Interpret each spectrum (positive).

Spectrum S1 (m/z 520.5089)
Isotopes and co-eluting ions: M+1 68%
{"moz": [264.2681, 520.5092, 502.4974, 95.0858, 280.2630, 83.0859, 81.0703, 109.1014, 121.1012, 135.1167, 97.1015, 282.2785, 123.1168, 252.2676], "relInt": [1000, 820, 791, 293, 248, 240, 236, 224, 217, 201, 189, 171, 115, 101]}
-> The ion is C34H66NO2+. Likely class: Sphingolipids. Confidence 1.00. tR 988 s. Collision energy 25.
Peak formulas, by exact mass: m/z 81.0703 C6H9+; m/z 83.0859 C6H11+; m/z 95.0858 C7H11+; m/z 97.1015 C7H13+; m/z 109.1014 C8H13+; m/z 121.1012 C9H13+; m/z 123.1168 C9H15+; m/z 135.1167 C10H15+; m/z 264.2681 C18H34N+; m/z 280.2630 C18H34NO+; m/z 282.2785 C18H36NO+; m/z 502.4974 C34H64NO+; m/z 520.5092 C34H66NO2+ precursor

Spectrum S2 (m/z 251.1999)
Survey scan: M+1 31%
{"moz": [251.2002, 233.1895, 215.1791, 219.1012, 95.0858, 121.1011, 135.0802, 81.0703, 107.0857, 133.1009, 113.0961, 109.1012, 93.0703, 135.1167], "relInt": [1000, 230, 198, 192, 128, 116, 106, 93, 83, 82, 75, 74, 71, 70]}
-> The ion is C16H27O2+. Confidence 1.00. tR 988 s. Collision energy 25.
Peak formulas, by exact mass: m/z 81.0703 C6H9+; m/z 93.0703 C7H9+; m/z 95.0858 C7H11+; m/z 107.0857 C8H11+; m/z 109.1012 C8H13+; m/z 113.0961 C7H13O+; m/z 121.1011 C9H13+; m/z 133.1009 C10H13+; m/z 135.0802 C9H11O+; m/z 135.1167 C10H15+; m/z 215.1791 C16H23+; m/z 233.1895 C16H25O+; m/z 251.2002 C16H27O2+ precursor

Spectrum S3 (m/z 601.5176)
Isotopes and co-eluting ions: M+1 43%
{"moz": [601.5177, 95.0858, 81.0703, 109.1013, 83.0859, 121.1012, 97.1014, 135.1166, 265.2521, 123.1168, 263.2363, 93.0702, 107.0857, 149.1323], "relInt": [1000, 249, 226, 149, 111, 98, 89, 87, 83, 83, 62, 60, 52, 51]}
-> The ion is C39H69O4+. Likely class: Glycerolipids. Confidence 1.00. tR 989 s. Collision energy 25.
Peak formulas, by exact mass: m/z 81.0703 C6H9+; m/z 83.0859 C6H11+; m/z 93.0702 C7H9+; m/z 95.0858 C7H11+; m/z 97.1014 C7H13+; m/z 107.0857 C8H11+; m/z 109.1013 C8H13+; m/z 121.1012 C9H13+; m/z 123.1168 C9H15+; m/z 135.1166 C10H15+; m/z 149.1323 C11H17+; m/z 263.2363 C18H31O+; m/z 265.2521 C18H33O+; m/z 601.5177 C39H69O4+ precursor

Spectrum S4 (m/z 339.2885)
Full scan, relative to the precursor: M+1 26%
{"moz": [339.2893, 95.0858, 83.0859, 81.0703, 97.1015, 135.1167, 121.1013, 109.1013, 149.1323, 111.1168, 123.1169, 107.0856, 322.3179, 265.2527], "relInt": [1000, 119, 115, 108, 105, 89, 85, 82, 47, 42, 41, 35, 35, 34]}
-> The ion is C21H39O3+. Likely class: Glycerolipids. Confidence 1.00. tR 989 s. Collision energy 25.
Peak formulas, by exact mass: m/z 81.0703 C6H9+; m/z 83.0859 C6H11+; m/z 95.0858 C7H11+; m/z 97.1015 C7H13+; m/z 107.0856 C8H11+; m/z 109.1013 C8H13+; m/z 111.1168 C8H15+; m/z 121.1013 C9H13+; m/z 123.1169 C9H15+; m/z 135.1167 C10H15+; m/z 149.1323 C11H17+; m/z 265.2527 C18H33O+; m/z 339.2893 C21H39O3+ precursor

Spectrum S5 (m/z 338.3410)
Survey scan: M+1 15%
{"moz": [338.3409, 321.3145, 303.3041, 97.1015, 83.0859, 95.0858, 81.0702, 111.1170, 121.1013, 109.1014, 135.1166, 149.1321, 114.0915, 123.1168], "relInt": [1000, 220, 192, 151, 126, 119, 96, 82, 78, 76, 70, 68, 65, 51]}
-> Ion C22H44NO+, likely [M+H]+ of C22H43NO; structure open. Likely class: Fatty Acyls. Confidence 0.99. tR 990 s. Collision energy 25.
Peak formulas, by exact mass: m/z 81.0702 C6H9+; m/z 83.0859 C6H11+; m/z 95.0858 C7H11+; m/z 97.1015 C7H13+; m/z 109.1014 C8H13+; m/z 111.1170 C8H15+; m/z 114.0915 C6H12NO+; m/z 121.1013 C9H13+; m/z 123.1168 C9H15+; m/z 135.1166 C10H15+; m/z 149.1321 C11H17+; m/z 303.3041 C22H39+; m/z 321.3145 C22H41O+; m/z 338.3409 C22H44NO+ precursor

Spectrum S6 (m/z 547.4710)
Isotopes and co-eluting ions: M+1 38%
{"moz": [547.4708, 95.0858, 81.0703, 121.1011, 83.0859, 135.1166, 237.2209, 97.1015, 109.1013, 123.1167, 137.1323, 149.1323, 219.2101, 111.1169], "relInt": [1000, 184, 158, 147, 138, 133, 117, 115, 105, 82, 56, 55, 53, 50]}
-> The ion is C35H63O4+. Likely class: Glycerolipids. Confidence 0.99. tR 991 s. Collision energy 25.
Peak formulas, by exact mass: m/z 81.0703 C6H9+; m/z 83.0859 C6H11+; m/z 95.0858 C7H11+; m/z 97.1015 C7H13+; m/z 109.1013 C8H13+; m/z 111.1169 C8H15+; m/z 121.1011 C9H13+; m/z 123.1167 C9H15+; m/z 135.1166 C10H15+; m/z 137.1323 C10H17+; m/z 149.1323 C11H17+; m/z 219.2101 C16H27+; m/z 237.2209 C16H29O+; m/z 547.4708 C35H63O4+ precursor

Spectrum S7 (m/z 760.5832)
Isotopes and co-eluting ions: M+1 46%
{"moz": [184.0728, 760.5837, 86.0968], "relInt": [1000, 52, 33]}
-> Ion C42H83NO8P+, likely [M+H]+ of C42H82NO8P; structure open. Likely class: Glycerophospholipids. Confidence 0.94. tR 991 s. Collision energy 25.
Peak formulas, by exact mass: m/z 184.0728 C5H15NO4P+; m/z 760.5837 C42H83NO8P+ precursor

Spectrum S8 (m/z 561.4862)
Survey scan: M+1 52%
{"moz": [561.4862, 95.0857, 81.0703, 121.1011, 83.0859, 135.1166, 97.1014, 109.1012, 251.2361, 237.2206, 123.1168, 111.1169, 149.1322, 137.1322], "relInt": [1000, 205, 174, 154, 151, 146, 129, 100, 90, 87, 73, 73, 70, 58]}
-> The ion is C36H65O4+. Likely class: Glycerolipids. Confidence 1.00. tR 991 s. Collision energy 25.
Peak formulas, by exact mass: m/z 81.0703 C6H9+; m/z 83.0859 C6H11+; m/z 95.0857 C7H11+; m/z 97.1014 C7H13+; m/z 109.1012 C8H13+; m/z 111.1169 C8H15+; m/z 121.1011 C9H13+; m/z 123.1168 C9H15+; m/z 135.1166 C10H15+; m/z 137.1322 C10H17+; m/z 149.1322 C11H17+; m/z 237.2206 C16H29O+; m/z 561.4862 C36H65O4+ precursor

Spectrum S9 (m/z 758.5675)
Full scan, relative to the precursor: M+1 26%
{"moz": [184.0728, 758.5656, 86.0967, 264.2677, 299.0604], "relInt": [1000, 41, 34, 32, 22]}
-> Fragments are those of a phosphatidylcholine. Mass fits PC 34:2, C42H80NO8P, as [M+H]+. tR 992 s. Collision energy 25.
Peak formulas, by exact mass: m/z 184.0728 C5H15NO4P+; m/z 758.5656 C42H81NO8P+ precursor

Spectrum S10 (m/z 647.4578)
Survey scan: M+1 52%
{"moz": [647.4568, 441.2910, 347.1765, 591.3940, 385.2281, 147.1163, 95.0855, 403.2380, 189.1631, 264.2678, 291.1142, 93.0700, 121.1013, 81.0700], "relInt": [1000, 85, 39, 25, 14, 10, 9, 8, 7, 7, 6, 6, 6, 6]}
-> Ion C42H64O3P+, likely [M+H]+ of C42H63O3P; structure open. Likely class: Benzene and substituted derivatives. Confidence 0.95. tR 992 s. Collision energy 25.
Peak formulas, by exact mass: m/z 81.0700 C6H9+; m/z 93.0700 C7H9+; m/z 95.0855 C7H11+; m/z 121.1013 C9H13+; m/z 147.1163 C11H15+; m/z 189.1631 C14H21+; m/z 291.1142 C16H20O3P+; m/z 347.1765 C20H28O3P+; m/z 647.4568 C42H64O3P+ precursor
Ranked candidates for C42H63O3P [M+H]+: Irgafos 168, CC(C)(C)c1ccc(OP(Oc2ccc(C(C)(C)C)cc2C(C)(C)C)Oc2ccc(C(C)(C)C)cc2C(C)(C)C)c(C(C)(C)C)c1, p=21%; tris(3,5-ditert-butylphenyl) phosphite, CC(C)(C)c1cc(OP(Oc2cc(C(C)(C)C)cc(C(C)(C)C)c2)Oc2cc(C(C)(C)C)cc(C(C)(C)C)c2)cc(C(C)(C)C)c1, p=3%; something else, p=76%

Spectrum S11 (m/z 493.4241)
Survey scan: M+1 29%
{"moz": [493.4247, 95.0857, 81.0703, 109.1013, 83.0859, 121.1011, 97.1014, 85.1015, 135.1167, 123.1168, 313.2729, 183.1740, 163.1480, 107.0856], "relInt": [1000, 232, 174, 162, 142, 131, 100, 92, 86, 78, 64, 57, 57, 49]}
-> The ion is C31H57O4+. Likely class: Glycerolipids. Confidence 0.99. tR 993 s. Collision energy 25.
Peak formulas, by exact mass: m/z 81.0703 C6H9+; m/z 83.0859 C6H11+; m/z 85.1015 C6H13+; m/z 95.0857 C7H11+; m/z 97.1014 C7H13+; m/z 107.0856 C8H11+; m/z 109.1013 C8H13+; m/z 121.1011 C9H13+; m/z 123.1168 C9H15+; m/z 135.1167 C10H15+; m/z 163.1480 C12H19+; m/z 183.1740 C12H23O+; m/z 313.2729 C19H37O3+; m/z 493.4247 C31H57O4+ precursor

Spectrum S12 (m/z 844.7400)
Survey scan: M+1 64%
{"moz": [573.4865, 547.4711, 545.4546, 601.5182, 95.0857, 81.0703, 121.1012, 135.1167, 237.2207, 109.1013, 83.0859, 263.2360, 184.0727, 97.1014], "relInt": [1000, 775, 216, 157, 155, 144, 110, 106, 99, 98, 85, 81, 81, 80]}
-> triacylglycerol; TG 50:4; C53H94O6; [M+NH4]+. Sum composition; the individual chains are not resolved. tR 993 s. Collision energy 25.
Peak formulas, by exact mass: m/z 81.0703 C6H9+; m/z 83.0859 C6H11+; m/z 95.0857 C7H11+; m/z 97.1014 C7H13+; m/z 109.1013 C8H13+; m/z 121.1012 C9H13+; m/z 135.1167 C10H15+; m/z 237.2207 C16H29O+; m/z 547.4711 C35H63O4+; m/z 573.4865 C37H65O4+; m/z 601.5182 C39H69O4+

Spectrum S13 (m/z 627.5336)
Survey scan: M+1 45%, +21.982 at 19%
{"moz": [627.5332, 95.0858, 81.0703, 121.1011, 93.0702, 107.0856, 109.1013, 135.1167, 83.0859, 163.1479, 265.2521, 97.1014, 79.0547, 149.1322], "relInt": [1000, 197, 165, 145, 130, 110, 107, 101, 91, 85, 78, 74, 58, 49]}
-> The ion is C41H71O4+. Likely class: Glycerolipids. Confidence 0.99. tR 994 s. Collision energy 25.
Peak formulas, by exact mass: m/z 79.0547 C6H7+; m/z 81.0703 C6H9+; m/z 83.0859 C6H11+; m/z 93.0702 C7H9+; m/z 95.0858 C7H11+; m/z 97.1014 C7H13+; m/z 107.0856 C8H11+; m/z 109.1013 C8H13+; m/z 121.1011 C9H13+; m/z 135.1167 C10H15+; m/z 149.1322 C11H17+; m/z 163.1479 C12H19+; m/z 265.2521 C18H33O+; m/z 627.5332 C41H71O4+ precursor

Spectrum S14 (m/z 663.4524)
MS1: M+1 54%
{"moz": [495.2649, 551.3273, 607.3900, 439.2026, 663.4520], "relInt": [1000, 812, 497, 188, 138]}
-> [M+H]+, C42H63O4P, CC(C)(C)c1cc(C(C)(C)C)ccc1OP(=O)(Oc1ccc(C(C)(C)C)cc1C(C)(C)C)Oc1ccc(C(C)(C)C)cc1C(C)(C)C, Tris(2,4-di-tert-butylphenyl)phosphate [level 2] Stereochemistry is not determined. (Organic acids and derivatives / Organic phosphoric acids and derivatives). tR 994 s. Collision energy 25.
Peak formulas, by exact mass: m/z 439.2026 C26H32O4P+; m/z 495.2649 C30H40O4P+; m/z 551.3273 C34H48O4P+; m/z 607.3900 C38H56O4P+; m/z 663.4520 C42H64O4P+ precursor

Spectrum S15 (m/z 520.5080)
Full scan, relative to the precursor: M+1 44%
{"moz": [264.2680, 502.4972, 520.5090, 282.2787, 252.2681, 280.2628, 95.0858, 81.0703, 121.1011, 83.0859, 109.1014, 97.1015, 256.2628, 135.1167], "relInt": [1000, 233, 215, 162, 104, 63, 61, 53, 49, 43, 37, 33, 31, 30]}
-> Cer 18:1;O2/16:0, C34H67NO3, [M+H-H2O]+; ceramide by its class-specific fragments. tR 995 s. Collision energy 25.
Peak formulas, by exact mass: m/z 81.0703 C6H9+; m/z 83.0859 C6H11+; m/z 95.0858 C7H11+; m/z 121.1011 C9H13+; m/z 252.2681 C17H34N+; m/z 264.2680 C18H34N+; m/z 280.2628 C18H34NO+; m/z 282.2787 C18H36NO+; m/z 502.4972 C34H64NO+; m/z 520.5090 C34H66NO2+ precursor

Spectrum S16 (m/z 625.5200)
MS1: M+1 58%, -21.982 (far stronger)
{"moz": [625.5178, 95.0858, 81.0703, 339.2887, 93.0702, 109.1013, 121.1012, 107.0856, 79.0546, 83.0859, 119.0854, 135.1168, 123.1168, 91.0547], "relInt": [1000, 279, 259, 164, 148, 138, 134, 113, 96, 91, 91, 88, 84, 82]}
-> Ion C41H69O4+, likely [M+H-H2O]+ of C41H70O5; structure open. Likely class: Glycerolipids. Confidence 0.95. tR 995 s. Collision energy 25.
Peak formulas, by exact mass: m/z 79.0546 C6H7+; m/z 81.0703 C6H9+; m/z 83.0859 C6H11+; m/z 91.0547 C7H7+; m/z 93.0702 C7H9+; m/z 95.0858 C7H11+; m/z 107.0856 C8H11+; m/z 109.1013 C8H13+; m/z 119.0854 C9H11+; m/z 121.1012 C9H13+; m/z 123.1168 C9H15+; m/z 135.1168 C10H15+; m/z 339.2887 C21H39O3+; m/z 625.5178 C41H69O4+ precursor

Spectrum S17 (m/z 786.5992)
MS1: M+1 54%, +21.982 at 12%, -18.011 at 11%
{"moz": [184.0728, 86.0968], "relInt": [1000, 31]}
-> The ion is C44H85NO8P+. Likely class: Glycerophospholipids. Confidence 1.00. tR 995 s. Collision energy 25.
Peak formulas, by exact mass: m/z 184.0728 C5H15NO4P+

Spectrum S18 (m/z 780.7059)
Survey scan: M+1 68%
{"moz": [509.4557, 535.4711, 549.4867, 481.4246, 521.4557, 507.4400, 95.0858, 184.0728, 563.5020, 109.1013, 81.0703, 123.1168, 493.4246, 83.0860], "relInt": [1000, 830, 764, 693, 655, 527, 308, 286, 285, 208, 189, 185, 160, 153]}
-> Level 3: TG 45:1 | C48H90O6 | [M+NH4]+. Sum composition; the individual chains are not resolved. tR 996 s. Collision energy 25.
Peak formulas, by exact mass: m/z 81.0703 C6H9+; m/z 83.0860 C6H11+; m/z 95.0858 C7H11+; m/z 109.1013 C8H13+; m/z 123.1168 C9H15+; m/z 481.4246 C30H57O4+; m/z 493.4246 C31H57O4+; m/z 507.4400 C32H59O4+; m/z 509.4557 C32H61O4+; m/z 521.4557 C33H61O4+; m/z 535.4711 C34H63O4+; m/z 549.4867 C35H65O4+; m/z 563.5020 C36H67O4+

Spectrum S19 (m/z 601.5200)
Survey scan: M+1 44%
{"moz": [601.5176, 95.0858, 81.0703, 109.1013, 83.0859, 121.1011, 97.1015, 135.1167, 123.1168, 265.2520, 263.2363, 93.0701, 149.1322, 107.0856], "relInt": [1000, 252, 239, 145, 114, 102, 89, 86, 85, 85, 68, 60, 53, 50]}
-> Ion C39H69O4+, likely [M+H-H2O]+ of C39H70O5; structure open. Likely class: Glycerolipids. Confidence 0.95. tR 996 s. Collision energy 25.
Peak formulas, by exact mass: m/z 81.0703 C6H9+; m/z 83.0859 C6H11+; m/z 93.0701 C7H9+; m/z 95.0858 C7H11+; m/z 97.1015 C7H13+; m/z 107.0856 C8H11+; m/z 109.1013 C8H13+; m/z 121.1011 C9H13+; m/z 123.1168 C9H15+; m/z 135.1167 C10H15+; m/z 149.1322 C11H17+; m/z 263.2363 C18H31O+; m/z 265.2520 C18H33O+; m/z 601.5176 C39H69O4+ precursor

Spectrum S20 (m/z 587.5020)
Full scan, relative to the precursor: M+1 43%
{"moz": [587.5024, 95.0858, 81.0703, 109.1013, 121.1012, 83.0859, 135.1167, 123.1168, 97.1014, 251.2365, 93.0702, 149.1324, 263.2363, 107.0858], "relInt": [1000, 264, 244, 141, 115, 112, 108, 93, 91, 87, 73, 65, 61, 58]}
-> The ion is C38H67O4+. Likely class: Glycerolipids. Confidence 0.99. tR 997 s. Collision energy 25.
Peak formulas, by exact mass: m/z 81.0703 C6H9+; m/z 83.0859 C6H11+; m/z 93.0702 C7H9+; m/z 95.0858 C7H11+; m/z 97.1014 C7H13+; m/z 107.0858 C8H11+; m/z 109.1013 C8H13+; m/z 121.1012 C9H13+; m/z 123.1168 C9H15+; m/z 135.1167 C10H15+; m/z 149.1324 C11H17+; m/z 251.2365 C17H31O+; m/z 263.2363 C18H31O+; m/z 587.5024 C38H67O4+ precursor

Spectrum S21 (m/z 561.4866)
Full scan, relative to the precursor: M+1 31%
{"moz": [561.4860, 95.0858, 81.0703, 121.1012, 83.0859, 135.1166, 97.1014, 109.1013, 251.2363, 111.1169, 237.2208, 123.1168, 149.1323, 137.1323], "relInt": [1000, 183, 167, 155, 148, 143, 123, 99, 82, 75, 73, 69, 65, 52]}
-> The ion is C36H65O4+. Likely class: Glycerolipids. Confidence 1.00. tR 998 s. Collision energy 25.
Peak formulas, by exact mass: m/z 81.0703 C6H9+; m/z 83.0859 C6H11+; m/z 95.0858 C7H11+; m/z 97.1014 C7H13+; m/z 109.1013 C8H13+; m/z 111.1169 C8H15+; m/z 121.1012 C9H13+; m/z 123.1168 C9H15+; m/z 135.1166 C10H15+; m/z 137.1323 C10H17+; m/z 149.1323 C11H17+; m/z 237.2208 C16H29O+; m/z 251.2363 C17H31O+; m/z 561.4860 C36H65O4+ precursor

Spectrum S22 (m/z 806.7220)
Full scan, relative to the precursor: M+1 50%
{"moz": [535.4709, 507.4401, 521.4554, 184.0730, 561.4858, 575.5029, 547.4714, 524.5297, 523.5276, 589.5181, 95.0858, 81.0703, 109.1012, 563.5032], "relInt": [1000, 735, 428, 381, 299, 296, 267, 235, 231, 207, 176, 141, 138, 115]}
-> Level 3: TG 47:2 | C50H92O6 | [M+NH4]+. Only the total of carbons and double bonds is known. tR 998 s. Collision energy 25.
Peak formulas, by exact mass: m/z 81.0703 C6H9+; m/z 95.0858 C7H11+; m/z 109.1012 C8H13+; m/z 507.4401 C32H59O4+; m/z 521.4554 C33H61O4+; m/z 535.4709 C34H63O4+; m/z 547.4714 C35H63O4+; m/z 563.5032 C36H67O4+; m/z 575.5029 C37H67O4+; m/z 589.5181 C38H69O4+

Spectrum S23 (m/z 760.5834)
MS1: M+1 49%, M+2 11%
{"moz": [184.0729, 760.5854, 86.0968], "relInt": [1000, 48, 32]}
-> Ion C42H83NO8P+, likely [M+H]+ of C42H82NO8P; structure open. Likely class: Glycerophospholipids. Confidence 0.94. tR 999 s. Collision energy 25.
Peak formulas, by exact mass: m/z 184.0729 C5H15NO4P+; m/z 760.5854 C42H83NO8P+ precursor

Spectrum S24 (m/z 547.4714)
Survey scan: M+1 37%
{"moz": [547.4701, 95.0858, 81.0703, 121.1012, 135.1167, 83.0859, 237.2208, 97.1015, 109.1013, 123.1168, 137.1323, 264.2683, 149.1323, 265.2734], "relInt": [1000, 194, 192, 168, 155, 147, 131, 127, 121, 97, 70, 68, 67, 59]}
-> The ion is C35H63O4+. Likely class: Glycerolipids. Confidence 0.99. tR 999 s. Collision energy 25.
Peak formulas, by exact mass: m/z 81.0703 C6H9+; m/z 83.0859 C6H11+; m/z 95.0858 C7H11+; m/z 97.1015 C7H13+; m/z 109.1013 C8H13+; m/z 121.1012 C9H13+; m/z 123.1168 C9H15+; m/z 135.1167 C10H15+; m/z 137.1323 C10H17+; m/z 149.1323 C11H17+; m/z 237.2208 C16H29O+; m/z 547.4701 C35H63O4+ precursor

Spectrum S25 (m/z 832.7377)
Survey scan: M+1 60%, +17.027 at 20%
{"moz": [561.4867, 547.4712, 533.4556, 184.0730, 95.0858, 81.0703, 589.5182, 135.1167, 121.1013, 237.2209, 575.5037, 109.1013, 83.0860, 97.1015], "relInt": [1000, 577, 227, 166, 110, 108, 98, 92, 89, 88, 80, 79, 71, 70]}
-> Level 3: TG 49:3 | C52H94O6 | [M+NH4]+. Only the total of carbons and double bonds is known. tR 1000 s. Collision energy 25.
Peak formulas, by exact mass: m/z 81.0703 C6H9+; m/z 83.0860 C6H11+; m/z 95.0858 C7H11+; m/z 97.1015 C7H13+; m/z 109.1013 C8H13+; m/z 121.1013 C9H13+; m/z 135.1167 C10H15+; m/z 237.2209 C16H29O+; m/z 533.4556 C34H61O4+; m/z 547.4712 C35H63O4+; m/z 561.4867 C36H65O4+; m/z 575.5037 C37H67O4+; m/z 589.5182 C38H69O4+

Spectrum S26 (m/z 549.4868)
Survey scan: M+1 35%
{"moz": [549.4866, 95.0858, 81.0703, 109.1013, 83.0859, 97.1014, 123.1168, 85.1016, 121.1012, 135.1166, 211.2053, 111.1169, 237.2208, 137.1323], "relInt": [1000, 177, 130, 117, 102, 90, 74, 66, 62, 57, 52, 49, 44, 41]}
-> The ion is C35H65O4+. Likely class: Glycerolipids. Confidence 1.00. tR 1000 s. Collision energy 25.
Peak formulas, by exact mass: m/z 81.0703 C6H9+; m/z 83.0859 C6H11+; m/z 85.1016 C6H13+; m/z 95.0858 C7H11+; m/z 97.1014 C7H13+; m/z 109.1013 C8H13+; m/z 111.1169 C8H15+; m/z 121.1012 C9H13+; m/z 123.1168 C9H15+; m/z 135.1166 C10H15+; m/z 137.1323 C10H17+; m/z 211.2053 C14H27O+; m/z 237.2208 C16H29O+; m/z 549.4866 C35H65O4+ precursor

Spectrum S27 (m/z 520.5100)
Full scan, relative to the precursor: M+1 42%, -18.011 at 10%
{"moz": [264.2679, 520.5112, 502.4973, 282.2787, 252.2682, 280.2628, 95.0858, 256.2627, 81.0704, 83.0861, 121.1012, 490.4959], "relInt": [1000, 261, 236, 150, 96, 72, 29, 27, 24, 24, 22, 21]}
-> Level 3: Cer 18:1;O2/16:0 | C34H67NO3 | [M+H-H2O]+. Double-bond positions are not determined. tR 1001 s. Collision energy 25.
Peak formulas, by exact mass: m/z 252.2682 C17H34N+; m/z 264.2679 C18H34N+; m/z 280.2628 C18H34NO+; m/z 282.2787 C18H36NO+; m/z 502.4973 C34H64NO+; m/z 520.5112 C34H66NO2+ precursor

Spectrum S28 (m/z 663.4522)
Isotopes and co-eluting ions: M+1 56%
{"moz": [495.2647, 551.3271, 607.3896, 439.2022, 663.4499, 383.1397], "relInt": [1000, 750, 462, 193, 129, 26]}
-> Putatively Tris(2,4-di-tert-butylphenyl)phosphate (C42H63O4P, [M+H]+): CC(C)(C)c1ccc(OP(=O)(Oc2ccc(C(C)(C)C)cc2C(C)(C)C)Oc2ccc(C(C)(C)C)cc2C(C)(C)C)c(C(C)(C)C)c1. (Organic phosphoric acids and derivatives). tR 1001 s. Collision energy 25.
Peak formulas, by exact mass: m/z 383.1397 C22H24O4P+; m/z 439.2022 C26H32O4P+; m/z 495.2647 C30H40O4P+; m/z 551.3271 C34H48O4P+; m/z 607.3896 C38H56O4P+; m/z 663.4499 C42H64O4P+ precursor

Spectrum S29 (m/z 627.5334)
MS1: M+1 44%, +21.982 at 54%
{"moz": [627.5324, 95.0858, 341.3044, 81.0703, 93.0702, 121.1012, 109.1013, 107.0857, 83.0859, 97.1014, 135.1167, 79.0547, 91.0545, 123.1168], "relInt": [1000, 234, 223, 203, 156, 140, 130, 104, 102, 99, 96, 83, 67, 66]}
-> Ion C41H71O4+, likely [M+H-H2O]+ of C41H72O5; structure open. Likely class: Glycerolipids. Confidence 0.90. tR 1002 s. Collision energy 25.
Peak formulas, by exact mass: m/z 79.0547 C6H7+; m/z 81.0703 C6H9+; m/z 83.0859 C6H11+; m/z 91.0545 C7H7+; m/z 93.0702 C7H9+; m/z 95.0858 C7H11+; m/z 97.1014 C7H13+; m/z 107.0857 C8H11+; m/z 109.1013 C8H13+; m/z 121.1012 C9H13+; m/z 123.1168 C9H15+; m/z 135.1167 C10H15+; m/z 341.3044 C21H41O3+; m/z 627.5324 C41H71O4+ precursor

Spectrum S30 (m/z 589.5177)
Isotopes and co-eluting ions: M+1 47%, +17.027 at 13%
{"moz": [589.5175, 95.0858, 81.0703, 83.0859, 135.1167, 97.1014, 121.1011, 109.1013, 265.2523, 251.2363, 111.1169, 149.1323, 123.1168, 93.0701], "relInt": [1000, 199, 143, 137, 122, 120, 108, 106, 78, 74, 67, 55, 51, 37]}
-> The ion is C38H69O4+. Likely class: Glycerolipids. Confidence 0.99. tR 1002 s. Collision energy 25.
Peak formulas, by exact mass: m/z 81.0703 C6H9+; m/z 83.0859 C6H11+; m/z 93.0701 C7H9+; m/z 95.0858 C7H11+; m/z 97.1014 C7H13+; m/z 109.1013 C8H13+; m/z 111.1169 C8H15+; m/z 121.1011 C9H13+; m/z 123.1168 C9H15+; m/z 135.1167 C10H15+; m/z 149.1323 C11H17+; m/z 251.2363 C17H31O+; m/z 265.2523 C18H33O+; m/z 589.5175 C38H69O4+ precursor

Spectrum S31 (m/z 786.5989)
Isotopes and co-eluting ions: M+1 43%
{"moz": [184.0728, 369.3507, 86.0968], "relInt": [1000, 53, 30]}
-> The ion is C44H85NO8P+. Likely class: Glycerophospholipids. Confidence 1.00. tR 1002 s. Collision energy 25.
Peak formulas, by exact mass: m/z 184.0728 C5H15NO4P+; m/z 369.3507 C27H45+

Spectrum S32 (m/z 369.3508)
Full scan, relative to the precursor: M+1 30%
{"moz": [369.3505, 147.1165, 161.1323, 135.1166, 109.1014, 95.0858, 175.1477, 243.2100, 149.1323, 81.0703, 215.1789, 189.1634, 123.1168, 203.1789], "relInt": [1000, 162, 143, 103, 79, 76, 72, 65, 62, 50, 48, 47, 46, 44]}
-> The ion is C27H45+. Likely class: Steroids and steroid derivatives. Confidence 1.00. tR 1003 s. Collision energy 25.
Peak formulas, by exact mass: m/z 81.0703 C6H9+; m/z 95.0858 C7H11+; m/z 109.1014 C8H13+; m/z 123.1168 C9H15+; m/z 135.1166 C10H15+; m/z 147.1165 C11H15+; m/z 149.1323 C11H17+; m/z 161.1323 C12H17+; m/z 175.1477 C13H19+; m/z 189.1634 C14H21+; m/z 203.1789 C15H23+; m/z 215.1789 C16H23+; m/z 243.2100 C18H27+; m/z 369.3505 C27H45+ precursor

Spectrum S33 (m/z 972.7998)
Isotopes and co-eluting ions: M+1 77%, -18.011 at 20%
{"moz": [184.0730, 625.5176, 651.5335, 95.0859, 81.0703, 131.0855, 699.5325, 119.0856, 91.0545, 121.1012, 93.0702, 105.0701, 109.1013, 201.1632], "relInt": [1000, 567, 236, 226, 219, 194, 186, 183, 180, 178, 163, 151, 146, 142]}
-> Level 3: TG 60:10 | C63H102O6 | [M+NH4]+. Only the total of carbons and double bonds is known. tR 1003 s. Collision energy 25.
Peak formulas, by exact mass: m/z 81.0703 C6H9+; m/z 91.0545 C7H7+; m/z 93.0702 C7H9+; m/z 95.0859 C7H11+; m/z 105.0701 C8H9+; m/z 109.1013 C8H13+; m/z 119.0856 C9H11+; m/z 121.1012 C9H13+; m/z 131.0855 C10H11+; m/z 201.1632 C15H21+; m/z 625.5176 C41H69O4+; m/z 651.5335 C43H71O4+

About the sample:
Organism or sample type: Homo sapiens
Mass spectrometer: ABI Sciex 6600 TripleTOF
Genotype: wild type
Strain: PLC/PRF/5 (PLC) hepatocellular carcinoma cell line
Material: Cultured cells
This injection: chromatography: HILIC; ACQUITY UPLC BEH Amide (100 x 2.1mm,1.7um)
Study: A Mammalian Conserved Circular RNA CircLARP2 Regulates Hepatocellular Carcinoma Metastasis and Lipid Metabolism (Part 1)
